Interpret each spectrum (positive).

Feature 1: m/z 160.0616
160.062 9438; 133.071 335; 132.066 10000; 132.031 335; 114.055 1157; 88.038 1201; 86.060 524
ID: Composition C6H10NO4+; not identified further. May be an in-source fragment. tR 0.4 min.
Peaks:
  86.060 C4H8NO+
  88.038 C3H6NO2+
  114.055 C5H8NO2+
  132.066 C5H10NO3+
  160.062 precursor

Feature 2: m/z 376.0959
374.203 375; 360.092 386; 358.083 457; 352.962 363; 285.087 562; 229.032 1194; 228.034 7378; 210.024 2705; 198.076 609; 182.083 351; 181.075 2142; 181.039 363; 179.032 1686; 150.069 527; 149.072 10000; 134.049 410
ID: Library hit: COc1ccc2[nH]c(S(=O)Cc3ncc(C(=O)O)c(OC)c3C)nc2c1; C17H17N3O5S; [M+H]+. tR 2.6 min.
Peaks:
  149.072 C8H9N2O+
  181.075 C12H9N2+
  198.076 C9H12NO4+
  228.034 C9H10NO4S+
  229.032 C13H9O2S+
  358.083 C17H16N3O4S+

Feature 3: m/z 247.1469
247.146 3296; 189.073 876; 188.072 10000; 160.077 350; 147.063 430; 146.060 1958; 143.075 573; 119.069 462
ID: Composition C14H19N2O2+; not identified further. tR 2.0 min.
Peaks:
  146.060 C9H8NO+
  188.072 C11H10NO2+
  247.146 precursor

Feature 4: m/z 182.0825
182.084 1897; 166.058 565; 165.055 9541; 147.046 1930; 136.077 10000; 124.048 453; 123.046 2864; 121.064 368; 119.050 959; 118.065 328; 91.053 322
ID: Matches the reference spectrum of Tyrosine. Formula C9H11NO3, ion [M+H]+, structure NC(Cc1ccc(O)cc1)C(=O)O. tR 0.4 min.
Peaks:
  119.050 C8H7O+
  123.046 C7H7O2+
  136.077 C8H10NO+
  147.046 C9H7O2+
  165.055 C9H9O3+

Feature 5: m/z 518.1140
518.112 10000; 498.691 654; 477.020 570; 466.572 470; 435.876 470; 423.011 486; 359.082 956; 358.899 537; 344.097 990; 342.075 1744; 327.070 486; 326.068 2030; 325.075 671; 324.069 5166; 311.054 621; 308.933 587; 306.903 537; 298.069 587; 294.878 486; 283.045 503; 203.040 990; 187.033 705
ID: Ion C24H22ClFN3O7+, likely [M+H]+ of C24H21ClFN3O7; structure open. Likely class: Benzodiazepines. tR 2.9 min.
Candidates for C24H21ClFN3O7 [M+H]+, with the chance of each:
  1-hydroxymidazolam beta-glucuronide, O=C(O)C1OC(OCc2ncc3n2-c2ccc(Cl)cc2C(c2ccccc2F)=NC3)C(O)C(O)C1O: 0.38
  4-hydroxymidazolam beta-glucuronide, Cc1ncc2n1-c1ccc(Cl)cc1C(c1ccccc1F)=NC2OC1OC(C(=O)O)C(O)C(O)C1O: 0.18
  O=C(O)C1OC(OCc2cnc3n2-c2ccc(Cl)cc2C(c2ccccc2F)=NC3)C(O)C(O)C1O: 0.09
  something else: 0.35
Peaks:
  203.040 C8H9ClFN2O+
  283.045 C16H9ClFN2+
  518.112 precursor

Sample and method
Organism or sample type: Homo sapiens
MS platform: maXis
Preparation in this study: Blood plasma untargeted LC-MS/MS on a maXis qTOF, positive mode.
Study design: Human blood plasma was collected over time after a dose of probe drugs (omeprazole, dextromethorphan, caffeine, midazolam) before and after antibiotic treatment to test how the gut microbiome affects drug metabolism. The data also serve to test ion identity networking.
Clinical group: after antibiotics
Time: 360 min after dosing
Treatment: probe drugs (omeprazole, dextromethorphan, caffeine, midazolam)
Material: blood plasma
Method: LC-MS/MS positive mode maXis
Title: INN - Drug Metabolism Blood
Tags: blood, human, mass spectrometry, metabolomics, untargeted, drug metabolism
